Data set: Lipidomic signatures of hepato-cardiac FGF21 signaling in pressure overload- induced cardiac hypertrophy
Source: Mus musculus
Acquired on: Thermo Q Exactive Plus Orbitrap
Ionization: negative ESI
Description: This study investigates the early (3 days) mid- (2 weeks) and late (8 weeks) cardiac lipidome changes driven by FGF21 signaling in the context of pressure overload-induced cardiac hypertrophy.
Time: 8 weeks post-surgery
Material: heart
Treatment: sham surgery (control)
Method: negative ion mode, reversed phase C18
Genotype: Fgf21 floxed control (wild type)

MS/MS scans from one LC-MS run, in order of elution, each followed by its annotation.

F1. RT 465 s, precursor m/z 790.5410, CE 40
59.0260:91; 69.9848:93
78.9576:299; 140.0109:122 (C2H7NO4P-)
280.2371:142; 281.2484:611 (C18H33O2-)
285.2610:139; 329.2496:999
435.4133:97; 487.9969:88
541.4895:90; 730.5648:136
790.5324:163 (precursor)
Identity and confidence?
PE 18:1_22:5, C45H78NO8P, [M-H]-; phosphatidylethanolamine by its class-specific fragments.

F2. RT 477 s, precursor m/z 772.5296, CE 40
78.9575:377; 110.9616:111
149.0993:120; 283.2435:398 (C21H31-)
327.2335:999 (C22H31O2-); 337.3940:137
383.1364:120; 401.3074:133 (C29H39N-•)
404.4336:133; 462.2977:256 (C23H45NO6P-)
490.9845:126; 638.9271:153
644.6259:135; 772.5295:316 (precursor)
What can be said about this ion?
Ion C45H75NO7P-, likely [M-H]- of C45H76NO7P; structure open. Confidence 1.00.

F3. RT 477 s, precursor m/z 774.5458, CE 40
78.9575:285; 131.0615:46
140.0108:79 (C2H7NO4P-); 281.2489:49 (C18H33O2-)
285.2602:47; 327.2365:82
329.2491:999 (C22H33O2-); 331.2652:77
462.2980:85 (C23H45NO6P-); 774.5491:244 (precursor)
What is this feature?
Ion C45H77NO7P-, likely [M-H]- of C45H78NO7P; structure open. Confidence 0.98.

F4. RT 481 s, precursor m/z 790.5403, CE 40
59.0124:94; 78.9575:445
94.0030:36; 140.0105:205 (C6H4O4-•)
196.0369:103 (C5H11NO5P-); 229.1958:53 (C17H25-)
281.2505:97; 283.2433:199 (C21H31-)
283.2677:927; 327.2337:999 (C22H31O2-)
329.2498:140; 427.8953:39
480.3098:205 (C23H47NO7P-); 790.5427:360 (precursor)
Best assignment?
Ion C45H77NO8P-, likely [M-H]- of C45H78NO8P; structure open. Confidence 0.98.

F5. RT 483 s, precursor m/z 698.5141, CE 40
78.9578:156; 140.0107:52
163.0159:27; 173.8866:25
196.0369:33; 239.2398:30
255.2345:63; 279.2328:999 (C18H31O2-)
301.2529:27; 319.3016:23
418.2734:36; 436.2845:66
591.1952:24; 698.5165:189 (precursor)
What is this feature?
Ion C39H73NO7P-, likely [M-H]- of C39H74NO7P; structure open. Likely class: Glycerophospholipids. Confidence 0.99.

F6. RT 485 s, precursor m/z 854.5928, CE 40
78.9574:303; 118.0840:99
229.0639:120 (C10H14O4P-); 283.2650:685 (C18H35O2-)
300.9139:111; 303.2322:999 (C20H31O2-)
508.3332:129 (C29H49O5P-•); 794.5738:704
Best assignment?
Level 3: PC 18:0_20:4 | C46H84NO8P | [M+HCOO]-.

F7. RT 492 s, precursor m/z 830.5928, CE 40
69.9825:54; 72.0817:68 (C4H10N-)
78.9574:108; 281.2487:999 (C18H33O2-)
770.5681:389 (C43H81NO8P- loss of C2H4O2)
Best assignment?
PC 18:1_18:1, C44H84NO8P, [M+HCOO]-; phosphatidylcholine by its class-specific fragments. Double-bond positions are not determined.

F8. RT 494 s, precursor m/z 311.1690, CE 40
79.9557:14; 119.0489:10
170.0034:10; 183.0114:521 (C8H7O3S-)
184.0185:23; 197.0271:49 (C9H9O3S-)
202.9924:11; 216.0104:13
222.9994:12; 225.0586:14
250.9944:11; 270.9991:9
290.9851:12; 311.1689:999 (precursor)
What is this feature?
Ion C17H27O3S-, likely [M-H]- of C17H28O3S; structure open. Likely class: Benzene and substituted derivatives. Confidence 0.98.
Candidates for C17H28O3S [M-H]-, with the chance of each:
- 4-undecan-3-ylbenzenesulfonic acid, CCCCCCCCC(CC)c1ccc(S(=O)(=O)O)cc1 (0.13)
- 4-undecan-6-ylbenzenesulfonic acid, CCCCCC(CCCCC)c1ccc(S(=O)(=O)O)cc1 (0.11)
- C11-LAS, CCCCCCC(CCCC)c1ccc(S(=O)(=O)O)cc1 (0.07)
- 4-undecan-2-ylbenzenesulfonic acid, CCCCCCCCCC(C)c1ccc(S(=O)(=O)O)cc1 (0.07)
- none of these (0.62)

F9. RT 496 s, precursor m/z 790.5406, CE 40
59.0117:53; 78.9575:315
121.9990:29; 140.0107:129 (C2H7NO4P-)
152.9940:13; 196.0374:72 (C5H11NO5P-)
229.1969:57 (C17H25-); 283.2397:191
283.2640:735 (C18H35O2-); 327.2335:999 (C22H31O2-)
462.2986:26; 480.3095:168 (C23H47NO7P-)
524.2771:13; 790.5421:280 (precursor)
Best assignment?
Lipid: PE 18:0_22:6 (C45H78NO8P, [M-H]-).

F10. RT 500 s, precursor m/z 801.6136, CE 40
78.9575:999; 168.0420:232 (C4H11NO4P-)
311.8316:38; 353.0677:40
456.6582:41; 512.8812:61
566.8625:44; 741.5930:608 (C42H82N2O6P- loss of C2H4O2)
Best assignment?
sphingomyelin; SM 38:2;O2; C43H85N2O6P; [M+HCOO]-. Sum composition; the individual chains are not resolved.

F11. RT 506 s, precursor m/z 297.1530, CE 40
62.9625:25; 140.9964:15
149.0004:19; 151.0905:14
154.8697:18; 183.0114:514 (C8H7O3S-)
184.0197:32; 197.0269:49 (C9H9O3S-)
228.9893:35; 256.9827:21
297.1531:999 (precursor)
What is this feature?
Ion C16H25O3S-, likely [M-H]- of C16H26O3S; structure open. Likely class: Benzene and substituted derivatives. Confidence 0.97.
Candidates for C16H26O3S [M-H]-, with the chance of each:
- 4-decan-3-ylbenzenesulfonic acid, CCCCCCCC(CC)c1ccc(S(=O)(=O)O)cc1 (0.18)
- 4-decan-2-ylbenzenesulfonic acid, CCCCCCCCC(C)c1ccc(S(=O)(=O)O)cc1 (0.07)
- 4-decylbenzenesulfonic acid, CCCCCCCCCCc1ccc(S(=O)(=O)O)cc1 (0.05)
- 4-decan-5-ylbenzenesulfonic acid, CCCCCC(CCCC)c1ccc(S(=O)(=O)O)cc1 (0.04)
- C10-LAS, CCCCCCC(CCC)c1ccc(S(=O)(=O)O)cc1 (0.04)
- none of these (0.62)

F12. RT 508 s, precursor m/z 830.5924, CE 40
78.9575:84; 168.0426:19
255.2330:68 (C16H31O2-); 279.2335:32
281.2486:999 (C18H33O2-); 283.2660:19
307.2641:142 (C20H35O2-); 488.3143:15
506.3228:33; 770.5733:362
782.4417:10
Identity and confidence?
Lipid: PC 18:1_18:1 (C44H84NO8P, [M+HCOO]-).

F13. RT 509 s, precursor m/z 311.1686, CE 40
65.0173:9; 79.9557:27
117.0323:8; 163.1021:9
170.0030:12; 183.0113:464 (C8H7O3S-)
197.0270:62 (C9H9O3S-); 198.0357:10
202.9917:11; 216.0096:26
305.1123:8; 311.1689:999 (precursor)
Best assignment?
Ion C17H27O3S-, likely [M-H]- of C17H28O3S; structure open. Confidence 0.97.
Candidates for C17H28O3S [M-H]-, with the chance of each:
- 4-undecan-3-ylbenzenesulfonic acid, CCCCCCCCC(CC)c1ccc(S(=O)(=O)O)cc1 (0.13)
- 4-undecan-6-ylbenzenesulfonic acid, CCCCCC(CCCCC)c1ccc(S(=O)(=O)O)cc1 (0.11)
- C11-LAS, CCCCCCC(CCCC)c1ccc(S(=O)(=O)O)cc1 (0.07)
- 4-undecan-2-ylbenzenesulfonic acid, CCCCCCCCCC(C)c1ccc(S(=O)(=O)O)cc1 (0.07)
- none of these (0.62)

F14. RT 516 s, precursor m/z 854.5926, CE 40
78.9576:215; 152.9945:14
168.0425:55 (C4H11NO4P-); 205.1962:13
224.0693:34; 259.2438:53 (C19H31-)
283.2642:596 (C18H35O2-); 303.2330:999 (C20H31O2-)
490.3269:19; 508.3407:104 (C25H51NO7P-)
794.5727:555
Which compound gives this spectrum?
Lipid: PC 18:0_20:4 (C46H84NO8P, [M+HCOO]-).

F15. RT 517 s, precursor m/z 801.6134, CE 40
66.8960:41; 78.9575:999
128.8315:47; 168.0424:257 (C4H11NO4P-)
247.7555:47; 370.1286:46
510.5366:47; 531.5535:49
741.5934:601
Which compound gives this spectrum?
sphingomyelin; SM 38:2;O2; C43H85N2O6P; [M+HCOO]-.

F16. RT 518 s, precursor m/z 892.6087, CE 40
78.9576:444; 115.9194:83
168.0429:97 (C4H11NO4P-); 238.2105:71
283.2440:229; 297.2801:783 (C19H37O2-)
327.2339:999; 366.9621:73
522.3619:135; 832.5872:713 (C48H83NO8P- loss of C2H4O2)
What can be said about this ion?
[M+HCOO]- of PC 19:0_22:6, C49H86NO8P (rule-based lipid annotation).

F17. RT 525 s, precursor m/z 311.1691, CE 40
79.9557:14; 89.0891:7
170.0027:10; 183.0113:494 (C8H7O3S-)
184.0190:20; 197.0269:54 (C9H9O3S-)
198.0350:9; 216.0096:23
223.0000:12; 239.0758:9
250.9939:12; 260.0980:8
270.9999:12; 311.1689:999 (precursor)
What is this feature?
Ion C17H27O3S-, likely [M-H]- of C17H28O3S; structure open. Confidence 0.98.
Candidates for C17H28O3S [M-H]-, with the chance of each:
- 4-undecan-3-ylbenzenesulfonic acid, CCCCCCCCC(CC)c1ccc(S(=O)(=O)O)cc1 (0.13)
- 4-undecan-6-ylbenzenesulfonic acid, CCCCCC(CCCCC)c1ccc(S(=O)(=O)O)cc1 (0.11)
- C11-LAS, CCCCCCC(CCCC)c1ccc(S(=O)(=O)O)cc1 (0.07)
- 4-undecan-2-ylbenzenesulfonic acid, CCCCCCCCCC(C)c1ccc(S(=O)(=O)O)cc1 (0.07)
- none of these (0.62)

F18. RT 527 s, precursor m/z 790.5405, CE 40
59.0123:49; 78.9576:319
121.1012:14; 122.0003:30
140.0108:90 (C2H7NO4P-); 196.0371:63 (C5H11NO5P-)
229.1963:48 (C17H25-); 249.1868:15
283.2430:147 (C21H31-); 283.2650:645 (C18H35O2-)
327.2336:999 (C22H31O2-); 462.2987:27
480.3102:163; 790.5405:246 (precursor)
Identity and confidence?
PE 18:0_22:6, C45H78NO8P, [M-H]-; phosphatidylethanolamine by its class-specific fragments. Double-bond positions are not determined.

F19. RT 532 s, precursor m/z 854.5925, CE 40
78.9575:231; 115.1019:35
259.2434:58 (C19H31-); 263.0745:35
283.2641:538 (C18H35O2-); 303.2332:999 (C20H31O2-)
508.3367:60; 794.5737:564
Identity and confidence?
Level 3: PC 18:0_20:4 | C46H84NO8P | [M+HCOO]-.

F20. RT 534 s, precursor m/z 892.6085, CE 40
78.9575:280; 104.9726:61
124.1567:63; 168.0422:69 (C4H11NO4P-)
188.9323:54; 202.8412:53
229.1971:85; 283.2434:279 (C21H31-)
297.2799:688 (C19H37O2-); 327.2336:999 (C22H31O2-)
522.3580:103 (C33H48NO4-); 832.5897:719
Identity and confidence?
phosphatidylcholine; PC 19:0_22:6; C49H86NO8P; [M+HCOO]-.

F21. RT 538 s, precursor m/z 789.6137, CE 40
78.9575:999; 168.0424:210 (C4H11NO4P-)
281.2480:30; 335.7957:22
729.4649:41; 729.5935:638
Which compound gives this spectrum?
[M+HCOO]- of SM 37:1;O2, C42H85N2O6P (rule-based lipid annotation).

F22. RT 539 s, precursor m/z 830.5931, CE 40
78.9574:120; 168.0426:35
224.0686:19; 279.2328:999 (C18H31O2-)
281.2488:24; 283.2642:404 (C18H35O2-)
490.3306:18; 508.3414:45 (C25H51NO7P-)
770.5722:448 (C43H81NO8P- loss of C2H4O2)
Best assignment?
Level 3: PC 18:0_18:2 | C44H84NO8P | [M+HCOO]-.

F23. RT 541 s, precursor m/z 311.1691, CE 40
79.9557:19; 118.9231:10
119.0487:13; 170.0035:12
183.0114:509 (C8H7O3S-); 184.0188:21
197.0272:54 (C9H9O3S-); 202.9916:15
216.0099:17; 225.0585:13
230.9876:8; 239.0749:9
250.9926:8; 311.1688:999 (precursor)
What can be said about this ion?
Ion C17H27O3S-, likely [M-H]- of C17H28O3S; structure open. Confidence 0.98.
Candidates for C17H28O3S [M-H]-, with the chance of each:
- 4-undecan-3-ylbenzenesulfonic acid, CCCCCCCCC(CC)c1ccc(S(=O)(=O)O)cc1 (0.13)
- 4-undecan-6-ylbenzenesulfonic acid, CCCCCC(CCCCC)c1ccc(S(=O)(=O)O)cc1 (0.11)
- C11-LAS, CCCCCCC(CCCC)c1ccc(S(=O)(=O)O)cc1 (0.07)
- 4-undecan-2-ylbenzenesulfonic acid, CCCCCCCCCC(C)c1ccc(S(=O)(=O)O)cc1 (0.07)
- none of these (0.62)

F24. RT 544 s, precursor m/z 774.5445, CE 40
65.9462:98; 78.9575:489
99.1342:104; 283.2434:242 (C21H31-)
327.2334:999 (C22H31O2-); 329.2495:131
335.3009:106; 407.0488:113
774.5432:341 (precursor)
What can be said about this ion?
Ion C45H77NO7P-, likely [M-H]- of C45H78NO7P; structure open. Confidence 0.95.

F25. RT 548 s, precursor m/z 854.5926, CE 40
63.9364:150; 72.0195:164
78.9576:242; 259.2448:179
283.2637:384 (C18H35O2-); 303.2320:999 (C20H31O2-)
495.1066:162; 647.2300:197
794.5684:759 (C45H81NO8P- loss of C2H4O2)
What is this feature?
[M+HCOO]- of PC 18:0_20:4, C46H84NO8P (rule-based lipid annotation).

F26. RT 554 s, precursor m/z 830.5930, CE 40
65.9640:15; 69.9847:20
69.9879:19; 78.9575:144
127.8403:17; 168.0424:26
279.2327:999 (C18H31O2-); 281.2488:48 (C18H33O2-)
283.2643:409 (C18H35O2-); 357.1780:20
508.3412:42 (C25H51NO7P-); 510.4803:18
557.0353:21; 770.5729:487
What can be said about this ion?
phosphatidylcholine; PC 18:0_18:2; C44H84NO8P; [M+HCOO]-.

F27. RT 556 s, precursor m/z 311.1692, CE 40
79.9558:15; 118.9227:8
119.0487:14; 170.0036:9
183.0113:455 (C8H7O3S-); 184.0189:16
197.0273:50 (C9H9O3S-); 202.9917:5
203.0481:5; 216.0094:19
222.9991:6; 230.0260:10
250.9940:11; 311.1689:999 (precursor)
What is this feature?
Ion C17H27O3S-, likely [M-H]- of C17H28O3S; structure open. Confidence 0.98.
Candidates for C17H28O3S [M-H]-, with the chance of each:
- 4-undecan-3-ylbenzenesulfonic acid, CCCCCCCCC(CC)c1ccc(S(=O)(=O)O)cc1 (0.13)
- 4-undecan-6-ylbenzenesulfonic acid, CCCCCC(CCCCC)c1ccc(S(=O)(=O)O)cc1 (0.11)
- C11-LAS, CCCCCCC(CCCC)c1ccc(S(=O)(=O)O)cc1 (0.07)
- 4-undecan-2-ylbenzenesulfonic acid, CCCCCCCCCC(C)c1ccc(S(=O)(=O)O)cc1 (0.07)
- none of these (0.62)

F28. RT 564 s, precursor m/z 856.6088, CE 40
78.9577:217; 83.0212:34
93.1179:34; 168.0417:72
224.0679:50; 283.2638:487 (C18H35O2-)
305.2485:999 (C20H33O2-); 309.2796:47 (C20H37O2-)
408.1941:36; 701.8300:39
796.5877:588 (C45H83NO8P- loss of C2H4O2)
Identity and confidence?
phosphatidylcholine; PC 18:0_20:3; C46H86NO8P; [M+HCOO]-.

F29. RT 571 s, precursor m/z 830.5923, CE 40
78.9574:149; 90.0531:76
279.2325:999 (C18H31O2-); 283.2649:265 (C18H35O2-)
770.5729:272
Annotation?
[M+HCOO]- of PC 18:0_18:2, C44H84NO8P (rule-based lipid annotation).

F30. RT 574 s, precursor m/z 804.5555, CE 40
78.9573:297; 140.0107:131 (C2H7NO4P-)
169.8263:129; 255.2341:181
281.2486:237 (C18H33O2-); 283.2442:376
297.2797:693 (C19H37O2-); 327.2336:999 (C22H31O2-)
335.7263:135; 350.2451:120 (C21H34O4-•)
395.4257:135 (C27H55O-); 494.3220:186
744.5610:215; 804.5511:251 (precursor)
Identity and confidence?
phosphatidylethanolamine; PE 19:0_22:6; C46H80NO8P; [M-H]-.

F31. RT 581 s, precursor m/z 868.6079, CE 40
69.9433:119; 78.9577:218
83.0836:81; 297.2796:494 (C19H37O2-)
303.2330:999 (C20H31O2-); 465.9246:91
522.3600:110; 808.5891:483
Annotation?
Lipid: PC 19:0_20:4 (C47H86NO8P, [M+HCOO]-).

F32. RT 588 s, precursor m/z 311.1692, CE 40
79.9556:6; 118.9229:7
119.0493:8; 170.0031:10
183.0113:450 (C8H7O3S-); 184.0190:20
197.0268:40 (C9H9O3S-); 202.9915:6
216.0095:14; 230.0253:7
250.9951:7; 270.9999:8
275.0706:5; 311.1689:999 (precursor)
What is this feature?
Ion C17H27O3S-, likely [M-H]- of C17H28O3S; structure open. Confidence 0.99.
Candidates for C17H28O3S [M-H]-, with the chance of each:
- 4-undecan-3-ylbenzenesulfonic acid, CCCCCCCCC(CC)c1ccc(S(=O)(=O)O)cc1 (0.13)
- 4-undecan-6-ylbenzenesulfonic acid, CCCCCC(CCCCC)c1ccc(S(=O)(=O)O)cc1 (0.11)
- C11-LAS, CCCCCCC(CCCC)c1ccc(S(=O)(=O)O)cc1 (0.07)
- 4-undecan-2-ylbenzenesulfonic acid, CCCCCCCCCC(C)c1ccc(S(=O)(=O)O)cc1 (0.07)
- none of these (0.62)

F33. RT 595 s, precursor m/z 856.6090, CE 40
78.9576:203; 96.9779:74
236.0078:71; 280.2641:67 (C18H34NO-)
283.2651:524; 305.2487:999 (C20H33O2-)
387.0667:80; 582.6761:80
796.5859:591 (C45H83NO8P- loss of C2H4O2)
What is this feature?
Head-group and chain ions give phosphatidylcholine: PC 18:0_20:3, C46H86NO8P, [M+HCOO]-. Chain lengths come from the fragments; sn-positions and double-bond positions are open.
